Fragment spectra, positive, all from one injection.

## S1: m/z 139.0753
MZ=55.0552 h=20 ion=C4H7+ (loss of C4H4O2) / MZ=67.0551 h=26 ion=C5H7+ (loss of C3H4O2) / MZ=79.0550 h=33 ion=C6H7+ (loss of C2H4O2) / MZ=83.0499 h=35 ion=C5H7O+ (loss of C3H4O) / MZ=83.0863 h=22 ion=C6H11+ (loss of C2O2) / MZ=91.0549 h=23 ion=C7H7+ (loss of CH4O2) / MZ=93.0705 h=94 ion=C7H9+ (loss of CH2O2) / MZ=95.0498 h=100 ion=C6H7O+ (loss of C2H4O) / MZ=95.0862 h=19 ion=C7H11+ (loss of CO2) / MZ=97.0654 h=43 ion=C6H9O+ (loss of C2H2O) / MZ=111.0810 h=36 ion=C7H11O+ (loss of CO) / MZ=121.0652 h=42 ion=C8H9O+ (loss of H2O) / MZ=121.1015 h=18 / MZ=139.0757 h=89 ion=C8H11O2+ (precursor)
Which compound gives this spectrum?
Ion formula C8H11O2+; adduct and structure open. Estimated probability 1.00. Retention 11.1 min.

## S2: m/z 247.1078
MZ=72.0816 h=7 / MZ=107.0860 h=7 / MZ=120.0813 h=16 / MZ=130.0656 h=27 ion=C9H8N+ indolylmethyl (quinolinium) / MZ=132.0811 h=6 ion=C9H10N+ (piece *Cc1c[nH]c2ccccc12) / MZ=146.0605 h=12 ion=C9H8NO+ (loss of C4H7NO2) / MZ=147.1172 h=6 / MZ=159.0921 h=79 ion=C10H11N2+ tryptophan immonium / MZ=165.1279 h=5 / MZ=170.0605 h=8 ion=C11H8NO+ (loss of C2H7NO2) / MZ=187.0874 h=15 ion=C11H11N2O+ (loss of C2H4O2) / MZ=188.0710 h=100 ion=C11H10NO2+ (piece *C(Cc1c[nH]c2ccccc12)C(=O)O) / MZ=201.1028 h=57 ion=C12H13N2O+ (loss of CH2O2) / MZ=205.0979 h=9 ion=C11H13N2O2+ (loss of C2H2O)
What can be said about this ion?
[M+H]+ of N-Acetyltryptophan (C13H14N2O3); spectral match. c12ccccc1[nH]cc2CC(NC(C)=O)C(=O)O A positional isomer or stereoisomer could give the same spectrum. (Organic acids and derivatives / Carboxylic acids and derivatives). Retention 11.0 min.

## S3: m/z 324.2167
MZ=86.0970 h=100 ion=C5H12N+ / MZ=91.0547 h=24 ion=C7H7+ / MZ=93.0704 h=11 ion=C7H9+ / MZ=105.0703 h=29 ion=C8H9+ / MZ=119.0858 h=11 ion=C9H11+ / MZ=131.0858 h=28 ion=C10H11+ (loss of C8H19NO4) / MZ=132.1021 h=59 ion=C6H14NO2+ (loss of C12H16O2) / MZ=133.1013 h=92 ion=C10H13+ (loss of C8H17NO4) / MZ=147.1169 h=41 ion=C11H15+ (loss of C7H15NO4) / MZ=149.0963 h=15 ion=C10H13O+ (loss of C8H17NO3) / MZ=151.0756 h=16 / MZ=151.1118 h=28 ion=C10H15O+ (loss of C8H15NO3) / MZ=175.1119 h=30 ion=C12H15O+ (loss of C6H15NO3) / MZ=193.1226 h=20 ion=C12H17O2+ (loss of C6H13NO2)
What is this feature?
Level 3: C18H29NO4 | [M+H]+ | JA-L-Ile or isomer | CCC=CCC1C(=O)CCC1CC(=O)NC(C(=O)O)C(C)CC. Belongs to Organic acids and derivatives / Carboxylic acids and derivatives. Retention 11.0 min.

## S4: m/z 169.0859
MZ=81.0706 h=47 ion=C6H9+ (loss of C3H4O3) / MZ=93.0341 h=28 ion=C6H5O+ (loss of C3H8O2) / MZ=95.0861 h=40 ion=C7H11+ (loss of C2H2O3) / MZ=107.0860 h=32 ion=C8H11+ (loss of CH2O3) / MZ=109.0653 h=100 ion=C7H9O+ (loss of C2H4O2) / MZ=109.1016 h=25 / MZ=111.0445 h=49 ion=C6H7O2+ (loss of C3H6O) / MZ=123.0808 h=36 ion=C8H11O+ (loss of CH2O2) / MZ=123.1172 h=22 / MZ=125.0601 h=33 ion=C7H9O2+ (loss of C2H4O) / MZ=133.1015 h=14 / MZ=151.0396 h=23 / MZ=151.1120 h=17 / MZ=169.0866 h=15 ion=C9H13O3+ (precursor)
Annotation?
Ion formula C9H13O3+; adduct and structure open. Estimated probability 1.00. Retention 11.1 min.

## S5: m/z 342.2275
MZ=86.0971 h=100 ion=C5H12N+ / MZ=91.0549 h=22 ion=C7H7+ / MZ=105.0704 h=26 ion=C8H9+ / MZ=131.0859 h=28 ion=C10H11+ / MZ=132.1022 h=82 ion=C6H14NO2+ / MZ=133.1014 h=95 ion=C10H13+ / MZ=147.1171 h=44 ion=C11H15+ (loss of C7H17NO5) / MZ=149.0964 h=16 ion=C10H13O+ (loss of C8H19NO4) / MZ=151.0757 h=17 ion=C9H11O2+ (loss of C9H21NO3) / MZ=151.1120 h=31 ion=C10H15O+ (loss of C8H17NO4) / MZ=175.1121 h=41 ion=C12H15O+ (loss of C6H17NO4) / MZ=193.1228 h=31 ion=C12H17O2+ (loss of C6H15NO3) / MZ=260.2014 h=14 ion=C17H26NO+ (loss of CH6O4) / MZ=278.2122 h=13 ion=C17H28NO2+ (loss of CH2O2 + H2O)
What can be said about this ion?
Ion C18H32NO5+, likely [M+H]+ of C18H31NO5; structure open. Class: Carboxylic acids and derivatives. Estimated probability 0.98. Retention 11.0 min.

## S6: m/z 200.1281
MZ=57.0708 h=6 ion=C4H9+ (loss of C6H9NO3) / MZ=70.0659 h=12 ion=C4H8N+ (loss of C6H10O3) / MZ=71.0499 h=22 ion=C4H7O+ (loss of C6H11NO2) / MZ=84.0814 h=21 ion=C5H10N+ (loss of C5H8O3) / MZ=85.0655 h=4 ion=C5H9O+ (loss of C5H9NO2) / MZ=88.0763 h=7 ion=C4H10NO+ (loss of C6H8O2) / MZ=89.0603 h=9 ion=C4H9O2+ (loss of C6H9NO) / MZ=98.0606 h=9 ion=C5H8NO+ (loss of C5H10O2) / MZ=112.1125 h=5 ion=C7H14N+ (loss of C3H4O3) / MZ=116.0710 h=27 ion=C5H10NO2+ (loss of C5H8O) / MZ=126.1281 h=7 ion=C8H16N+ (loss of C2H2O3) / MZ=154.1228 h=100 ion=C9H16NO+ (loss of CH2O2) / MZ=182.1179 h=5 ion=C10H16NO2+ (loss of H2O) / MZ=200.1285 h=35 ion=C10H18NO3+ (precursor)
Annotation?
Ion formula C10H18NO3+; adduct and structure open. Estimated probability 1.00. Retention 11.1 min.

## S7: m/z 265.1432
MZ=105.0704 h=37 ion=C8H9+ (loss of C7H12O4) / MZ=107.0860 h=36 ion=C8H11+ (loss of C7H10O4) / MZ=119.0859 h=37 ion=C9H11+ (loss of C6H10O4) / MZ=135.0808 h=44 ion=C9H11O+ (loss of C6H10O3) / MZ=159.1171 h=52 ion=C12H15+ (loss of C3H6O4) / MZ=161.0963 h=34 ion=C11H13O+ (loss of C4H8O3) / MZ=175.0757 h=88 ion=C11H11O2+ (loss of C4H10O2) / MZ=187.1122 h=42 ion=C13H15O+ (loss of C2H6O3) / MZ=191.0706 h=38 ion=C11H11O3+ (loss of C4H10O) / MZ=201.1279 h=100 ion=C14H17O+ (loss of CH2O2 + H2O) / MZ=219.0652 h=41 / MZ=229.1229 h=80 ion=C15H17O2+ (loss of 2 H2O) / MZ=247.1327 h=51 / MZ=265.1435 h=68 ion=C15H21O4+ (precursor)
Identity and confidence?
Ion C15H21O4+, likely [M+H]+ of C15H20O4; structure open. Estimated probability 0.85. Retention 11.0 min.

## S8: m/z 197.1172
MZ=81.0707 h=14 ion=C6H9+ (loss of C5H8O3) / MZ=91.0550 h=11 ion=C7H7+ (loss of C4H10O3) / MZ=95.0862 h=21 ion=C7H11+ (loss of C4H6O3) / MZ=109.1018 h=15 ion=C8H13+ (loss of C3H4O3) / MZ=113.0603 h=12 ion=C6H9O2+ (loss of C5H8O) / MZ=123.0809 h=13 ion=C8H11O+ (loss of C3H6O2) / MZ=133.1017 h=14 ion=C10H13+ (loss of CH2O2 + H2O) / MZ=137.0601 h=100 ion=C8H9O2+ (loss of C3H8O) / MZ=137.0966 h=34 ion=C9H13O+ (loss of C2H4O2) / MZ=151.0758 h=17 ion=C9H11O2+ (loss of C2H6O) / MZ=178.0585 h=13 / MZ=179.0707 h=18 / MZ=179.1070 h=22 ion=C11H15O2+ (loss of H2O) / MZ=197.1173 h=23 ion=C11H17O3+ (precursor)
Annotation?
Ion formula C11H17O3+; adduct and structure open. Estimated probability 1.00. Retention 11.1 min.

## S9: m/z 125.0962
MZ=54.0349 h=15 / MZ=55.0188 h=7 ion=C3H3O+ (loss of C5H10) / MZ=55.0552 h=25 ion=C4H7+ (loss of C4H6O) / MZ=69.0344 h=18 ion=C4H5O+ (loss of C4H8) / MZ=69.0708 h=13 ion=C5H9+ (loss of C3H4O) / MZ=79.0550 h=37 ion=C6H7+ (loss of C2H6O) / MZ=81.0706 h=21 ion=C6H9+ (loss of C2H4O) / MZ=83.0499 h=27 ion=C5H7O+ (loss of C3H6) / MZ=83.0863 h=21 ion=C6H11+ (loss of C2H2O) / MZ=91.0550 h=7 ion=C7H7+ (loss of CH6O) / MZ=97.0291 h=14 / MZ=97.0654 h=22 ion=C6H9O+ (loss of C2H4) / MZ=107.0861 h=51 ion=C8H11+ (loss of H2O) / MZ=125.0965 h=100 ion=C8H13O+ (precursor)
What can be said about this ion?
Ion formula C8H13O+; adduct and structure open. Estimated probability 0.99. Retention 11.0 min.

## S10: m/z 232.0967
MZ=81.0706 h=3 / MZ=86.0971 h=4 / MZ=91.0549 h=2 / MZ=103.0549 h=3 / MZ=107.0496 h=2 / MZ=120.0811 h=3 / MZ=131.0495 h=5 ion=C9H7O+ (loss of C4H7NO2) / MZ=132.1023 h=3 / MZ=135.1171 h=3 / MZ=186.0918 h=100 ion=C12H12NO+ (loss of CH2O2) / MZ=186.1302 h=10 / MZ=204.1024 h=42 ion=C12H14NO2+ (loss of CO) / MZ=214.0506 h=5 / MZ=232.0972 h=28 ion=C13H14NO3+ (precursor)
Identity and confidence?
Ion formula C13H14NO3+; adduct and structure open. Estimated probability 0.92. Retention 11.1 min.

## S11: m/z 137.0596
MZ=67.0551 h=29 ion=C5H7+ (loss of C3H2O2) / MZ=69.0708 h=10 / MZ=79.0550 h=15 ion=C6H7+ (loss of C2H2O2) / MZ=81.0706 h=55 ion=C6H9+ (loss of C2O2) / MZ=90.9484 h=7 / MZ=91.0549 h=22 ion=C7H7+ (loss of CH2O2) / MZ=93.0705 h=30 ion=C7H9+ (loss of CO2) / MZ=95.0498 h=11 ion=C6H7O+ (loss of C2H2O) / MZ=95.0861 h=41 / MZ=109.0653 h=17 ion=C7H9O+ (loss of CO) / MZ=109.1017 h=20 / MZ=119.0859 h=8 / MZ=122.0367 h=13 ion=C7H6O2+• / MZ=137.0598 h=100 ion=C8H9O2+ (precursor)
What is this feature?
Ion formula C8H9O2+; adduct and structure open. Estimated probability 1.00. May be an in-source fragment of S8. Retention 11.1 min.

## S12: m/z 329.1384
MZ=70.0660 h=8 / MZ=98.9848 h=7 / MZ=199.0761 h=7 ion=C13H11O2+ (loss of C6H10O3) / MZ=211.0760 h=25 ion=C14H11O2+ (loss of C5H10O3) / MZ=225.0915 h=12 ion=C15H13O2+ (loss of C4H8O3) / MZ=237.0914 h=100 ion=C16H13O2+ (loss of C3H8O3) / MZ=241.0865 h=14 ion=C15H13O3+ (loss of C4H8O2) / MZ=249.0917 h=13 ion=C17H13O2+ (loss of C2H8O3) / MZ=251.1072 h=8 ion=C17H15O2+ (loss of C2H6O3) / MZ=257.0967 h=7 ion=C19H13O+ (loss of H8O4) / MZ=265.1231 h=7 ion=C18H17O2+ (loss of CH2O2 + H2O) / MZ=275.1075 h=24 ion=C19H15O2+ (loss of 3 H2O) / MZ=293.1180 h=12 ion=C19H17O3+ (loss of 2 H2O) / MZ=311.1286 h=11 ion=C19H19O4+ (loss of H2O)
What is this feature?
Ion formula C19H21O5+; adduct and structure open. Class: Diarylheptanoids. Estimated probability 1.00. Retention 11.1 min.

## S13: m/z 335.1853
MZ=81.0707 h=15 ion=C6H9+ / MZ=93.0706 h=12 ion=C7H9+ / MZ=95.0862 h=17 ion=C7H11+ / MZ=105.0705 h=20 ion=C8H9+ / MZ=109.1017 h=44 ion=C8H13+ / MZ=119.0860 h=21 ion=C9H11+ / MZ=133.1016 h=12 ion=C10H13+ / MZ=137.0965 h=22 ion=C9H13O+ (loss of C10H14O4) / MZ=153.0914 h=31 ion=C9H13O2+ (loss of C10H14O3) / MZ=253.1591 h=23 ion=C18H21O+ (loss of CH6O4) / MZ=271.1700 h=100 ion=C18H23O2+ (loss of CH2O2 + H2O) / MZ=289.1808 h=32 ion=C18H25O3+ (loss of CH2O2) / MZ=307.1913 h=15 ion=C18H27O4+ (loss of CO) / MZ=335.1861 h=13 ion=C19H27O5+ (precursor)
Best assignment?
Ion formula C19H27O5+; adduct and structure open. Estimated probability 0.98. Retention 11.0 min.

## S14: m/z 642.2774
MZ=74.0608 h=21 ion=C3H8NO+ / MZ=84.0451 h=3 / MZ=136.0760 h=100 ion=C8H10NO+ / MZ=159.0920 h=6 ion=C10H11N2+ / MZ=188.0710 h=19 ion=C11H10NO2+ / MZ=202.0868 h=3 / MZ=205.0976 h=19 ion=C11H13N2O2+ / MZ=237.1238 h=3 / MZ=245.0926 h=3 / MZ=291.1347 h=4 ion=C15H19N2O4+ / MZ=306.1456 h=10 ion=C15H20N3O4+ / MZ=319.1295 h=3 / MZ=337.1403 h=3 / MZ=374.1718 h=3
What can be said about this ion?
Ion C31H40N5O10+, likely [M+H]+ of C31H39N5O10; structure open. Class: Carboxylic acids and derivatives. Estimated probability 0.95. Retention 11.1 min.
Candidates for C31H39N5O10 [M+H]+, with the chance of each: CC(O)C(=O)NC(C(=O)NC(Cc1ccc(O)cc1)C(=O)NC(C(=O)NC(Cc1c[nH]c2ccccc12)C(=O)O)C(C)O)C(C)O (in silico), p=21%; other, p=79%

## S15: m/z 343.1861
MZ=70.0659 h=38 ion=C4H8N+ / MZ=84.0451 h=15 ion=C4H6NO+ / MZ=86.0971 h=39 ion=C5H12N+ / MZ=102.0555 h=32 ion=C4H8NO2+ / MZ=116.0710 h=100 ion=C5H10NO2+ / MZ=132.1022 h=39 ion=C6H14NO2+ / MZ=133.1010 h=27 ion=C10H13+ / MZ=134.1048 h=12 / MZ=147.1171 h=15 ion=C11H15+ (loss of C5H12N2O6) / MZ=168.1386 h=15 ion=C10H18NO+ (loss of C6H9NO5) / MZ=175.1121 h=16 ion=C12H15O+ (loss of C4H12N2O5) / MZ=176.1155 h=9 / MZ=193.1229 h=15 ion=C12H17O2+ (loss of C4H10N2O4) / MZ=200.1285 h=10 ion=C10H18NO3+ (loss of C6H9NO3)
Identity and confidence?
Ion C16H27N2O6+, likely [M+H]+ of C16H26N2O6; structure open. Class: Carboxylic acids and derivatives. Estimated probability 0.93. Retention 11.1 min.

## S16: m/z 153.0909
MZ=79.0550 h=8 ion=C6H7+ (loss of C3H6O2) / MZ=91.0549 h=8 ion=C7H7+ (loss of C2H6O2) / MZ=93.0342 h=10 ion=C6H5O+ (loss of C3H8O) / MZ=93.0705 h=79 ion=C7H9+ (loss of C2H4O2) / MZ=95.0498 h=18 ion=C6H7O+ (loss of C3H6O) / MZ=107.0497 h=9 ion=C7H7O+ (loss of C2H6O) / MZ=107.0860 h=19 ion=C8H11+ (loss of CH2O2) / MZ=111.0447 h=17 ion=C6H7O2+ (loss of C3H6) / MZ=111.0809 h=100 ion=C7H11O+ (loss of C2H2O) / MZ=125.0601 h=15 ion=C7H9O2+ (loss of C2H4) / MZ=125.0965 h=10 ion=C8H13O+ (loss of CO) / MZ=135.0444 h=39 / MZ=135.0806 h=9 ion=C9H11O+ (loss of H2O) / MZ=153.0913 h=24 ion=C9H13O2+ (precursor)
Best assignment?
Ion formula C9H13O2+; adduct and structure open. Estimated probability 1.00. Retention 11.1 min.

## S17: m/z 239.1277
MZ=93.0705 h=37 ion=C7H9+ (loss of C6H10O4) / MZ=107.0860 h=27 ion=C8H11+ (loss of C5H8O4) / MZ=109.0653 h=23 ion=C7H9O+ (loss of C6H10O3) / MZ=121.0652 h=23 ion=C8H9O+ (loss of C5H10O3) / MZ=133.1015 h=35 ion=C10H13+ (loss of C3H6O4) / MZ=147.0443 h=57 / MZ=161.0964 h=48 ion=C11H13O+ (loss of C2H6O3) / MZ=165.0549 h=76 ion=C9H9O3+ (loss of C4H10O) / MZ=175.1121 h=67 ion=C12H15O+ (loss of CH2O2 + H2O) / MZ=177.0550 h=34 ion=C10H9O3+ (loss of C3H10O) / MZ=179.1070 h=100 ion=C11H15O2+ (loss of C2H4O2) / MZ=193.1225 h=23 ion=C12H17O2+ (loss of CH2O2) / MZ=203.1071 h=27 ion=C13H15O2+ (loss of 2 H2O) / MZ=239.1275 h=51 ion=C13H19O4+ (precursor)
Identity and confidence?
Ion C13H19O4+, likely [M+H]+ of C13H18O4; structure open. Estimated probability 0.75. Retention 11.0 min.

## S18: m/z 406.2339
MZ=84.0451 h=3 / MZ=84.0815 h=5 ion=C5H10N+ / MZ=86.0970 h=33 ion=C5H12N+ / MZ=100.0762 h=7 ion=C5H10NO+ / MZ=101.0714 h=4 / MZ=112.1124 h=25 ion=C7H14N+ / MZ=126.1281 h=8 ion=C8H16N+ / MZ=127.0869 h=11 ion=C6H11N2O+ / MZ=166.0865 h=3 / MZ=169.1337 h=54 ion=C9H17N2O+ / MZ=197.1289 h=6 ion=C10H17N2O2+ / MZ=213.1599 h=100 ion=C11H21N2O2+ (loss of C10H11NO3) / MZ=241.1550 h=3 / MZ=279.1708 h=4 ion=C15H23N2O3+ (loss of C6H9NO2)
What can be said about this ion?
Ion C21H32N3O5+, likely [M+H]+ of C21H31N3O5; structure open. Estimated probability 0.95. Retention 11.0 min.

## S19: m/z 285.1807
MZ=70.0659 h=62 ion=C4H8N+ / MZ=72.0816 h=3 / MZ=95.0861 h=2 / MZ=116.0711 h=14 ion=C5H10NO2+ (loss of C9H15NO2) / MZ=123.0809 h=2 / MZ=126.0917 h=100 ion=C7H12NO+ (loss of C7H13NO3) / MZ=140.1073 h=5 ion=C8H14NO+ (loss of C6H11NO3) / MZ=142.1230 h=3 / MZ=154.0865 h=36 ion=C8H12NO2+ (loss of C6H13NO2) / MZ=165.0912 h=2 / MZ=203.1071 h=10 ion=C13H15O2+ (loss of CH10N2O2) / MZ=221.1176 h=6 ion=C13H17O3+ (loss of CH8N2O) / MZ=231.1022 h=6 / MZ=249.1127 h=3
Identity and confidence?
Ion C14H25N2O4+, likely [M+H]+ of C14H24N2O4; structure open. Class: Carboxylic acids and derivatives. Estimated probability 0.98. Retention 11.0 min.
Candidates for C14H24N2O4 [M+H]+, with the chance of each: CCC(=O)NC(C(=O)N1CCCC1C(=O)O)C(C)CC (in silico), p=9%; CCC(=O)NC(CC(C)C)C(=O)N1CCCC1C(=O)O (in silico), p=4%; other, p=87%

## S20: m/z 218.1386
MZ=109.1016 h=5 ion=C8H13+ (loss of C2H7NO4) / MZ=111.0445 h=15 ion=C6H7O2+ (loss of C4H13NO2) / MZ=112.0479 h=6 / MZ=113.0601 h=34 ion=C6H9O2+ (loss of C4H11NO2) / MZ=119.0859 h=6 ion=C9H11+ (loss of CH9NO4) / MZ=137.0963 h=25 ion=C9H13O+ (loss of CH7NO3) / MZ=155.0705 h=17 ion=C8H11O3+ (loss of C2H9NO) / MZ=155.1068 h=32 ion=C9H15O2+ (loss of CH5NO2) / MZ=156.0740 h=11 / MZ=165.0913 h=15 ion=C10H13O2+ (loss of 2 H2O + NH3) / MZ=173.0812 h=21 ion=C8H13O4+ (loss of C2H7N) / MZ=174.0846 h=14 / MZ=183.1019 h=35 ion=C10H15O3+ (loss of H2O + NH3) / MZ=201.1125 h=100 ion=C10H17O4+ (loss of NH3)
Best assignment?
Ion formula C10H20NO4+; adduct and structure open. Estimated probability 1.00. Retention 11.1 min.

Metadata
Organism: Mus musculus
MS platform: Q-Exactive
Study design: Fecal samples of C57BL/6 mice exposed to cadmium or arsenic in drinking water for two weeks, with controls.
Medium: drinking water
Method: nanoLC Q-Exactive positive DDA
Material: feces
Strain: C57BL/6
Time: 2 weeks exposure
Project: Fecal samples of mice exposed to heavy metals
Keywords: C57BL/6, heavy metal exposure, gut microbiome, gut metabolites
